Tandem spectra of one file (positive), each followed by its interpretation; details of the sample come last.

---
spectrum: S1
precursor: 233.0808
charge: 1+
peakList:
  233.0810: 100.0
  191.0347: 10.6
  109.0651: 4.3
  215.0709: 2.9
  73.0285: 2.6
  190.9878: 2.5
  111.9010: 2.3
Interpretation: Composition C13H13O4+; not identified further. Confidence 0.96. It comes off at 810 s.
Peaks:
m/z 73.0285 C3H5O2+
m/z 109.0651 C7H9O+
m/z 191.0347 C10H7O4+
m/z 215.0709 C13H11O3+
m/z 233.0810 precursor

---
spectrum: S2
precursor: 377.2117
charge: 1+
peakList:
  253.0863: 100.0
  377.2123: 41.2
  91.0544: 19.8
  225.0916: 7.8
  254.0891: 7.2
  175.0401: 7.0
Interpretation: Composition C25H29O3+; not identified further. Confidence 0.99. It comes off at 823 s.
Peaks:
m/z 91.0544 C7H7+
m/z 175.0401 C10H7O3+
m/z 225.0916 C15H13O2+
m/z 253.0863 C16H13O3+
m/z 377.2123 precursor

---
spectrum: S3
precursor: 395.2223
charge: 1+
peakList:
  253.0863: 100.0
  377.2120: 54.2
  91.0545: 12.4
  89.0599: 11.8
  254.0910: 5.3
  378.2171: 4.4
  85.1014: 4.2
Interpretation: Composition C25H31O4+; not identified further. Confidence 1.00. It comes off at 824 s.
Peaks:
m/z 85.1014 C6H13+
m/z 91.0545 C7H7+
m/z 253.0863 C16H13O3+
m/z 377.2120 C25H29O3+

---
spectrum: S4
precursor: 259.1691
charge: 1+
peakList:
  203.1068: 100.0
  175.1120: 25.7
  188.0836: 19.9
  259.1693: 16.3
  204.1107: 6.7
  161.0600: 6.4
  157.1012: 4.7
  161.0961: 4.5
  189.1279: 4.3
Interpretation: Composition C17H23O2+; not identified further. Confidence 0.99. It comes off at 807 s.
Peaks:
m/z 157.1012 C12H13+
m/z 161.0600 C10H9O2+
m/z 161.0961 C11H13O+
m/z 175.1120 C12H15O+
m/z 188.0836 C12H12O2+•
m/z 189.1279 C13H17O+
m/z 203.1068 C13H15O2+
m/z 259.1693 precursor

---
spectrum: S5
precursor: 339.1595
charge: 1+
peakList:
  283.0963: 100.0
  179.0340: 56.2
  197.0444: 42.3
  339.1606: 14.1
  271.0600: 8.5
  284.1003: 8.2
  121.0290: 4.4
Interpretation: Composition C21H23O4+; not identified further. Confidence 0.99. It comes off at 797 s.
Peaks:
m/z 121.0290 C7H5O2+
m/z 179.0340 C9H7O4+
m/z 283.0963 C17H15O4+
m/z 339.1606 precursor

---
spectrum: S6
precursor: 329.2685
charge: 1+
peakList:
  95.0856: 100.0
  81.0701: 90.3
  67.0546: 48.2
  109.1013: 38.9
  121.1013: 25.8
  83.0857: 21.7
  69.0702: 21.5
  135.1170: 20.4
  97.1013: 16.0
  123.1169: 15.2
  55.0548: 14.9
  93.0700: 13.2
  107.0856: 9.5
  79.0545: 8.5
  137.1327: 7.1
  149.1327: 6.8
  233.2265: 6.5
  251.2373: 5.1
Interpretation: Ion C19H37O4+, likely [M+H]+ of C19H36O4; structure open. Confidence 0.83. It comes off at 793 s.
Peaks:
m/z 55.0548 C4H7+
m/z 67.0546 C5H7+
m/z 69.0702 C5H9+
m/z 79.0545 C6H7+
m/z 81.0701 C6H9+
m/z 83.0857 C6H11+
m/z 93.0700 C7H9+
m/z 95.0856 C7H11+
m/z 97.1013 C7H13+
m/z 107.0856 C8H11+
m/z 109.1013 C8H13+
m/z 121.1013 C9H13+
m/z 123.1169 C9H15+
m/z 135.1170 C10H15+
m/z 137.1327 C10H17+
m/z 149.1327 C11H17+
m/z 233.2265 C17H29+
m/z 251.2373 C17H31O+

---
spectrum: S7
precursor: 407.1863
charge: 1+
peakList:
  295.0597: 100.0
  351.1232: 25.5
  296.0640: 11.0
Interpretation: Ion C25H27O5+, likely [M+H]+ of C25H26O5; structure open. Confidence 1.00. It comes off at 802 s.
Peaks:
m/z 295.0597 C17H11O5+
m/z 351.1232 C21H19O5+

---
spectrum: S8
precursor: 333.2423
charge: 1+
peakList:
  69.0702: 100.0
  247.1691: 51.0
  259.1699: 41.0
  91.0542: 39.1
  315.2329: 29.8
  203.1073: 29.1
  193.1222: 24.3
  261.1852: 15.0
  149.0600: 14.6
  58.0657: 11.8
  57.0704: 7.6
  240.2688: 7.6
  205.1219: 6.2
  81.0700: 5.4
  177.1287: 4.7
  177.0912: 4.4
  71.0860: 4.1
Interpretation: Composition C21H33O3+; not identified further. Confidence 0.99. It comes off at 806 s.
Peaks:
m/z 57.0704 C4H9+
m/z 69.0702 C5H9+
m/z 71.0860 C5H11+
m/z 81.0700 C6H9+
m/z 91.0542 C7H7+
m/z 149.0600 C9H9O2+
m/z 177.0912 C11H13O2+
m/z 193.1222 C12H17O2+
m/z 203.1073 C13H15O2+
m/z 205.1219 C13H17O2+
m/z 247.1691 C16H23O2+
m/z 259.1699 C17H23O2+
m/z 261.1852 C17H25O2+
m/z 315.2329 C21H31O2+

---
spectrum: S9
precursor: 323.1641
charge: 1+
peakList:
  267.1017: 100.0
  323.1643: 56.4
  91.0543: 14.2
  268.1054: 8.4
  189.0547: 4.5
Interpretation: Composition C21H23O3+; not identified further. Confidence 1.00. It comes off at 821 s.
Peaks:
m/z 91.0543 C7H7+
m/z 189.0547 C11H9O3+
m/z 267.1017 C17H15O3+
m/z 323.1643 precursor

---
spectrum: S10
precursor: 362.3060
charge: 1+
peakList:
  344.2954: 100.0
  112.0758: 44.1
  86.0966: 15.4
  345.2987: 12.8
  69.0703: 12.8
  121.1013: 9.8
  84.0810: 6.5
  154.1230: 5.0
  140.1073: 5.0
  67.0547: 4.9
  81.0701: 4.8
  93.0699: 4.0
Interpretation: Composition C23H40NO2+; not identified further. Confidence 1.00. It comes off at 819 s.
Peaks:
m/z 67.0547 C5H7+
m/z 69.0703 C5H9+
m/z 81.0701 C6H9+
m/z 84.0810 C5H10N+
m/z 86.0966 C5H12N+
m/z 93.0699 C7H9+
m/z 112.0758 C6H10NO+
m/z 121.1013 C9H13+
m/z 140.1073 C8H14NO+
m/z 154.1230 C9H16NO+
m/z 344.2954 C23H38NO+

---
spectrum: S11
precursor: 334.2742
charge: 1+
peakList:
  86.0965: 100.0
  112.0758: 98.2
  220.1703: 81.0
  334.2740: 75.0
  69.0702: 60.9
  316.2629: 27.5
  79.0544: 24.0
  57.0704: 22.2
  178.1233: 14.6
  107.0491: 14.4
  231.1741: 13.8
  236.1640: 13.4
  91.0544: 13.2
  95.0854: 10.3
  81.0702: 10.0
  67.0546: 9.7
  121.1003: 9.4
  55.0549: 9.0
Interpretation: Composition C21H36NO2+; not identified further. Confidence 0.99. It comes off at 809 s.
Peaks:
m/z 55.0549 C4H7+
m/z 57.0704 C4H9+
m/z 67.0546 C5H7+
m/z 69.0702 C5H9+
m/z 79.0544 C6H7+
m/z 81.0702 C6H9+
m/z 86.0965 C5H12N+
m/z 91.0544 C7H7+
m/z 95.0854 C7H11+
m/z 107.0491 C7H7O+
m/z 112.0758 C6H10NO+
m/z 121.1003 C9H13+
m/z 178.1233 C11H16NO+
m/z 220.1703 C14H22NO+
m/z 231.1741 C16H23O+
m/z 236.1640 C14H22NO2+
m/z 316.2629 C21H34NO+
m/z 334.2740 precursor

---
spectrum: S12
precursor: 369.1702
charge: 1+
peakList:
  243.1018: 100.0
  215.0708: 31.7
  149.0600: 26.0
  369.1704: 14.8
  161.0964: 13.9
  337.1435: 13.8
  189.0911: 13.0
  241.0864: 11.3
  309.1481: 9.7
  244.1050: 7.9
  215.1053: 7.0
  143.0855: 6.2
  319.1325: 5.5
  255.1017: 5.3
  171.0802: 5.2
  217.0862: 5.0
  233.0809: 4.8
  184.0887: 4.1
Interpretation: Best ion formula, uncertain: C22H25O5+. Confidence 0.54. It comes off at 818 s.
Peaks:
m/z 143.0855 C11H11+
m/z 149.0600 C9H9O2+
m/z 161.0964 C11H13O+
m/z 171.0802 C12H11O+
m/z 189.0911 C12H13O2+
m/z 215.0708 C13H11O3+
m/z 217.0862 C13H13O3+
m/z 233.0809 C13H13O4+
m/z 241.0864 C15H13O3+
m/z 243.1018 C15H15O3+
m/z 255.1017 C16H15O3+
m/z 309.1481 C20H21O3+
m/z 319.1325 C21H19O3+
m/z 337.1435 C21H21O4+
m/z 369.1704 precursor

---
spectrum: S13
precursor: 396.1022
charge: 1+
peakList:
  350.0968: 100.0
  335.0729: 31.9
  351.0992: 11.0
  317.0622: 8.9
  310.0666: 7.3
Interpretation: Not annotated. It comes off at 798 s.

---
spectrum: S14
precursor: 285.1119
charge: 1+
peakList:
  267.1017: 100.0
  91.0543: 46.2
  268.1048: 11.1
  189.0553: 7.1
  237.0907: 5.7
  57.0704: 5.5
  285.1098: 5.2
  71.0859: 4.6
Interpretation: Composition C17H17O4+; not identified further. Confidence 1.00. It comes off at 821 s.
Peaks:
m/z 57.0704 C4H9+
m/z 71.0859 C5H11+
m/z 91.0543 C7H7+
m/z 189.0553 C11H9O3+
m/z 237.0907 C16H13O2+
m/z 267.1017 C17H15O3+
m/z 285.1098 precursor

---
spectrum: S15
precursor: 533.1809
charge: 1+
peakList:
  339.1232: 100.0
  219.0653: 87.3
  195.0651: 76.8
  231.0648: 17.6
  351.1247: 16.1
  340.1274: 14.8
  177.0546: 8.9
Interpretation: Ion C30H29O9+, likely [M+H]+ of C30H28O9; structure open. Confidence 0.99. It comes off at 799 s.
Structure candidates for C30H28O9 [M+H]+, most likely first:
CC(=O)c1c(O)c(C)c(O)c(Cc2c(O)c3c(c(C(=O)C=Cc4ccc(O)cc4)c2O)OC(C)(C)C=C3)c1O: 15%
CC(=O)c1c(O)c(C)c(O)c(Cc2c3c(c(O)c4c2OC(c2ccc(O)cc2)CC4=O)C=CC(C)(C)O3)c1O: 5%
none of these: 80%
Peaks:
m/z 177.0546 C10H9O3+
m/z 195.0651 C10H11O4+
m/z 219.0653 C12H11O4+
m/z 231.0648 C13H11O4+
m/z 339.1232 C20H19O5+

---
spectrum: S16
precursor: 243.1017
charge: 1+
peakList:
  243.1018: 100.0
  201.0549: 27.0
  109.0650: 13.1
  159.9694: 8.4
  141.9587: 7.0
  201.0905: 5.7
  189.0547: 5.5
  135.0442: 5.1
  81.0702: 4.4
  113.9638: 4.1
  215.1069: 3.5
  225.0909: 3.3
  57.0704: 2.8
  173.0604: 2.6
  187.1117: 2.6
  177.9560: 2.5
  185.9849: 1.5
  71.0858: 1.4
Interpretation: Composition C15H15O3+; not identified further. Likely class: Coumarins and derivatives. Confidence 1.00. It comes off at 834 s.
Structure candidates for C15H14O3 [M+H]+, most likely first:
2,2,7-trimethylpyrano[3,2-c]chromen-5-one, Cc1cccc2c3c(c(=O)oc12)C=CC(C)(C)O3: 11%
Bothrioclinin, Cc1cccc2oc(=O)c3c(c12)OC(C)(C)C=C3: 7%
2,2,9-trimethylpyrano[3,2-c]chromen-5-one, Cc1ccc2oc(=O)c3c(c2c1)OC(C)(C)C=C3: 5%
none of these: 77%
Peaks:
m/z 57.0704 C4H9+
m/z 81.0702 C6H9+
m/z 109.0650 C7H9O+
m/z 135.0442 C8H7O2+
m/z 173.0604 C11H9O2+
m/z 187.1117 C13H15O+
m/z 189.0547 C11H9O3+
m/z 201.0549 C12H9O3+
m/z 201.0905 C13H13O2+
m/z 215.1069 C14H15O2+
m/z 225.0909 C15H13O2+
m/z 243.1018 precursor

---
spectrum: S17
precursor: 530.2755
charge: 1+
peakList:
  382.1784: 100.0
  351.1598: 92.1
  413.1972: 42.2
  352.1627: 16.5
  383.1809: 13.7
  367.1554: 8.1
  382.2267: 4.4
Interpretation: Unknown. It comes off at 813 s.

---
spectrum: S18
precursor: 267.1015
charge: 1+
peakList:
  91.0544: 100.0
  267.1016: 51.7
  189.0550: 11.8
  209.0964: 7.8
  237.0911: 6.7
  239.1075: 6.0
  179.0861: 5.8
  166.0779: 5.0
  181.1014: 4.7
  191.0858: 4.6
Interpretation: Composition C17H15O3+; not identified further. Confidence 0.99. It comes off at 821 s.
Peaks:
m/z 91.0544 C7H7+
m/z 179.0861 C14H11+
m/z 181.1014 C14H13+
m/z 189.0550 C11H9O3+
m/z 191.0858 C15H11+
m/z 209.0964 C15H13O+
m/z 237.0911 C16H13O2+
m/z 239.1075 C16H15O2+
m/z 267.1016 precursor

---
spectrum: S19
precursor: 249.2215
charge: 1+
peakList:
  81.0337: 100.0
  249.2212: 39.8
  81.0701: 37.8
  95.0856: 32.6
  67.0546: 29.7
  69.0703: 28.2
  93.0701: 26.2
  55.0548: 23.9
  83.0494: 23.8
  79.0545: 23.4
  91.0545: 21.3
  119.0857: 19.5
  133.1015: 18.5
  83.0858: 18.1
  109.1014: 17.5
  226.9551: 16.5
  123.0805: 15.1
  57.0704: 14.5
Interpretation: Composition C17H29O+; not identified further. Confidence 0.99. It comes off at 819 s.
Peaks:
m/z 55.0548 C4H7+
m/z 57.0704 C4H9+
m/z 67.0546 C5H7+
m/z 69.0703 C5H9+
m/z 79.0545 C6H7+
m/z 81.0337 C5H5O+
m/z 81.0701 C6H9+
m/z 83.0494 C5H7O+
m/z 83.0858 C6H11+
m/z 91.0545 C7H7+
m/z 93.0701 C7H9+
m/z 95.0856 C7H11+
m/z 109.1014 C8H13+
m/z 119.0857 C9H11+
m/z 123.0805 C8H11O+
m/z 133.1015 C10H13+
m/z 249.2212 precursor

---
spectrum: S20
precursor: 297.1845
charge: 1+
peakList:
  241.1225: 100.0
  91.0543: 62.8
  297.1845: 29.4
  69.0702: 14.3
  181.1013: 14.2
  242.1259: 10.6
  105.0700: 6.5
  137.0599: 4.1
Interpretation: [M+H]+ of 3-methoxy-5-(2-phenylethyl)-2-prenylphenol (C20H24O2); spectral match. COc1cc(CCc2ccccc2)cc(O)c1CC=C(C)C. It comes off at 798 s.
Peaks:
m/z 91.0543 C7H7+ benzyl/tropylium
m/z 105.0700 C8H9+ from *CCc1ccccc1
m/z 137.0599 C8H9O2+
m/z 181.1013 C14H13+
m/z 241.1225 C16H17O2+ from *Cc1c(O)cc(CCc2ccccc2)cc1OC
m/z 297.1845 precursor

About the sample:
Instrument: Q-Exactive plus
Run details: dose: concentration level 1; run type: standard; method: MS1 resolution 35K, TOP4; material: NIH standard mixture
Project: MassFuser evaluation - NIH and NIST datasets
